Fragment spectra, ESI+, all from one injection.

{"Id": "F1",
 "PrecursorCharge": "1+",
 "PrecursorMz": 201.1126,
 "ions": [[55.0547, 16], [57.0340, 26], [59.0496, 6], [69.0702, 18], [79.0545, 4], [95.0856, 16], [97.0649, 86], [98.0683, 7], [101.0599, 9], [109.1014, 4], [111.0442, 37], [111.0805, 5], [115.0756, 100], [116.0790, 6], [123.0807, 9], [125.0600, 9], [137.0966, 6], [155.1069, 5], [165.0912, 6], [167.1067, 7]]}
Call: The ion is C10H17O4+. RT 2.5 min.
Fragment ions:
  55.0547 = C4H7+
  57.0340 = C3H5O+
  59.0496 = C3H7O+
  69.0702 = C5H9+
  79.0545 = C6H7+
  95.0856 = C7H11+
  97.0649 = C6H9O+
  101.0599 = C5H9O2+
  109.1014 = C8H13+ (loss of C2H4O4)
  111.0442 = C6H7O2+ (loss of C4H10O2)
  111.0805 = C7H11O+ (loss of C3H6O3)
  115.0756 = C6H11O2+ (loss of C4H6O2)
  125.0600 = C7H9O2+ (loss of C3H8O2)
  155.1069 = C9H15O2+ (loss of CH2O2)
  165.0912 = C10H13O2+ (loss of 2 H2O)

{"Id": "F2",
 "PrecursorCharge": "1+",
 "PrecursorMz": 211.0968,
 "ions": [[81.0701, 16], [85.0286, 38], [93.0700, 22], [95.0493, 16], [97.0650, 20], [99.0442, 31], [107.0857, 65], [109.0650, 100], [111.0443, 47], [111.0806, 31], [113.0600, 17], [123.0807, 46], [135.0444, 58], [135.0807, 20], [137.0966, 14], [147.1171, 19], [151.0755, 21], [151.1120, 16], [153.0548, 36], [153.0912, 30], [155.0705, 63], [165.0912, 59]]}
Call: The ion is C11H15O4+. RT 2.5 min.
Fragment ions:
  81.0701 = C6H9+
  85.0286 = C4H5O2+
  93.0700 = C7H9+
  95.0493 = C6H7O+
  97.0650 = C6H9O+
  99.0442 = C5H7O2+
  107.0857 = C8H11+
  109.0650 = C7H9O+
  111.0443 = C6H7O2+
  111.0806 = C7H11O+
  113.0600 = C6H9O2+ (loss of C5H6O2)
  135.0444 = C8H7O2+ (loss of C3H8O2)
  135.0807 = C9H11O+ (loss of C2H4O3)
  151.0755 = C9H11O2+ (loss of C2H4O2)
  153.0548 = C8H9O3+ (loss of C3H6O)
  153.0912 = C9H13O2+ (loss of C2H2O2)
  155.0705 = C8H11O3+ (loss of C3H4O)
  165.0912 = C10H13O2+ (loss of CH2O2)

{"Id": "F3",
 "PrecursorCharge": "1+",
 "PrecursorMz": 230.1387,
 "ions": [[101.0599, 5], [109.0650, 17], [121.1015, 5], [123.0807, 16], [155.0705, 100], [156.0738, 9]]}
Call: The ion is C11H20NO4+. RT 2.5 min.
Fragment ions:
  101.0599 = C5H9O2+
  109.0650 = C7H9O+
  155.0705 = C8H11O3+ (loss of C3H9NO)

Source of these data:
Organism or sample type: Mus musculus
Acquired on: Q Exactive
Run details: material: feces; treatment: mono-colonized with Clostridium ramosum
Title: Mono-Colonized GF Reporter Mice
Tags: Germ-free, Mouse
